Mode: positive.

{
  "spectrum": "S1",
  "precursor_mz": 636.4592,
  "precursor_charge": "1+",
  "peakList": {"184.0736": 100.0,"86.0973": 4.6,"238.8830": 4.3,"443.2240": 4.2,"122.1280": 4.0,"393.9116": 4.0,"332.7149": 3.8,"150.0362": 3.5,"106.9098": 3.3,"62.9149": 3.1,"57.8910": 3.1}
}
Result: Fragment formulas: 184.0736 C5H15NO4P+, 86.0973 C5H12N+. Fragments are those of a phosphatidylcholine. Mass fits PC 25:0, C33H66NO8P, as [M+H]+. Only the total of carbons and double bonds is known. tR 138 s. CE 30.

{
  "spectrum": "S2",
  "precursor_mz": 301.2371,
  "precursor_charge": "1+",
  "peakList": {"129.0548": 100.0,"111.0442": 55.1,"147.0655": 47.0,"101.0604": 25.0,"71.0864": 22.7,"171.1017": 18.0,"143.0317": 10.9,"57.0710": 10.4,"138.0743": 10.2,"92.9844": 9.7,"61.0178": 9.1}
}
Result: C17H33O4+; most likely C17H32O4 as [M+H]+. No structure assigned. tR 139 s. CE 30.
Possible structures for C17H32O4 [M+H]+ (probability): 6-O-octan-2-yl 1-O-propyl hexanedioate, CCCCCCC(C)OC(=O)CCCCC(=O)OCCC, p=0.09 | 6-O-(2-ethylhexyl) 1-O-propyl hexanedioate, CCCCC(CC)COC(=O)CCCCC(=O)OCCC, p=0.08 | 6-O-octyl 1-O-propyl hexanedioate, CCCCCCCCOC(=O)CCCCC(=O)OCCC, p=0.05 | something else, p=0.78

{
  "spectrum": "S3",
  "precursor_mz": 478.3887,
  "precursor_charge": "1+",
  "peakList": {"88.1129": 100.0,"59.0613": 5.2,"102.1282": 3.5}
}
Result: Ion formula C29H52NO4+; adduct and structure open. tR 142 s. CE 30.

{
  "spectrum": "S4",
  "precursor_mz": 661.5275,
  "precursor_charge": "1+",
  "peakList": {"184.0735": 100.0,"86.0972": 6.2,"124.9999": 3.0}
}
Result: Fragments: 184.0735 C5H15NO4P+, 86.0972 C5H12N+. C36H74N2O6P+; most likely C36H73N2O6P as [M+H]+. No structure assigned. tR 145 s. CE 30.

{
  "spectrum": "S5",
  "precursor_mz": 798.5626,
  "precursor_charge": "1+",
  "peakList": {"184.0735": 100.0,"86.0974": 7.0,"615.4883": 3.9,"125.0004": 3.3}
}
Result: Ion formula C42H82NNaO9P+; adduct and structure open. Likely class: Glycerophospholipids. This ion alone may not settle the call. tR 146 s. CE 30.

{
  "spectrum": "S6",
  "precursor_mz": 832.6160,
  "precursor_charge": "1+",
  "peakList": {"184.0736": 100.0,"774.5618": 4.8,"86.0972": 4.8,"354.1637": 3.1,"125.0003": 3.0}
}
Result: The ion is best explained as C49H87NO7P+. tR 148 s. CE 30.

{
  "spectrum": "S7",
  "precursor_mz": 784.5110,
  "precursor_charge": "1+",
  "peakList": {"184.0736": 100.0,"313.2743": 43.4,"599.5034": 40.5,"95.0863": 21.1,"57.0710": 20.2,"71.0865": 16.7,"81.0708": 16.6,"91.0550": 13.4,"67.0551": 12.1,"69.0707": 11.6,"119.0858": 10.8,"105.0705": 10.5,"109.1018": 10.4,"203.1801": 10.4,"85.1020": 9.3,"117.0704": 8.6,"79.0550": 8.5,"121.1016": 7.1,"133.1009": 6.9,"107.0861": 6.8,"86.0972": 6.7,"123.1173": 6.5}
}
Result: Level 3: PS 36:4 | C42H74NO10P | [M+H]+. tR 148 s. CE 30.

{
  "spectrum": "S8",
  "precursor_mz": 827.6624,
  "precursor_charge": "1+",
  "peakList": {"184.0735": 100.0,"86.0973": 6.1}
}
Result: Not annotated. tR 148 s. CE 30.

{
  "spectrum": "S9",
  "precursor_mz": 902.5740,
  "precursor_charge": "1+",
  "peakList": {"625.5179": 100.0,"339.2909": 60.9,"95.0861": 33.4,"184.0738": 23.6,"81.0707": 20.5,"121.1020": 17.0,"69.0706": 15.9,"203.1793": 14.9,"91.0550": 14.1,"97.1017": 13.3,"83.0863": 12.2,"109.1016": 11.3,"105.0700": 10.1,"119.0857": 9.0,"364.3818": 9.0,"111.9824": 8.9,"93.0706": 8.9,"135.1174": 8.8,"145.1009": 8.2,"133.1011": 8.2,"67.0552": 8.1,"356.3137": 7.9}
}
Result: Ion formula C47H85NO13P+; adduct and structure open. tR 149 s. CE 30.

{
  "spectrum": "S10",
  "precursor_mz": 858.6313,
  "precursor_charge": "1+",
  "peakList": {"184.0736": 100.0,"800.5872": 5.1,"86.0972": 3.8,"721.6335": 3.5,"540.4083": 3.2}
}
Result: Level 4: C51H89NO7P+. tR 149 s. CE 30.

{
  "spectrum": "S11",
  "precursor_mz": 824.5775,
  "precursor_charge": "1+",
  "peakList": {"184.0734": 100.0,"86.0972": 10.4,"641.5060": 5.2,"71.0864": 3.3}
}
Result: Main product ions: 184.0734 C5H15NO4P+, 86.0972 C5H12N+. [M+H]+ of PC 38:5;O, C46H82NO9P. tR 149 s. CE 30.

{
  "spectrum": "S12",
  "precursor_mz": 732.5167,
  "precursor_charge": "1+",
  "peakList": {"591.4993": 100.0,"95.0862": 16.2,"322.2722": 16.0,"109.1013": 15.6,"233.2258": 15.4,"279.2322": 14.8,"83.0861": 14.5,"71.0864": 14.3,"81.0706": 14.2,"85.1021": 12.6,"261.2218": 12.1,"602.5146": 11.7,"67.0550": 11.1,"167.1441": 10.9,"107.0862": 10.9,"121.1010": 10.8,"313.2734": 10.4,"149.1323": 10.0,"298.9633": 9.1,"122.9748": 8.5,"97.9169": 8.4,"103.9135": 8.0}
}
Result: Main product ions: 591.4993 C37H67O5+, 109.1013 C8H13+, 95.0862 C7H11+. Ion formula C39H75NO9P+; adduct and structure open. Likely class: Glycerophospholipids. tR 150 s. CE 30.

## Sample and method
Species: Homo sapiens
MS platform: Thermo Q Exactive Orbitrap
Method: reversed-phase C18, positive mode
Extract: methanol
Clinical group: MSUD after liver transplant
Material: whole blood
Run details: disease state: Pool of MSUD with transplant; chromatography: Reversed phase; Phenomenex Kinetex C18 (30 x 2.1mm,1.7um)
Study: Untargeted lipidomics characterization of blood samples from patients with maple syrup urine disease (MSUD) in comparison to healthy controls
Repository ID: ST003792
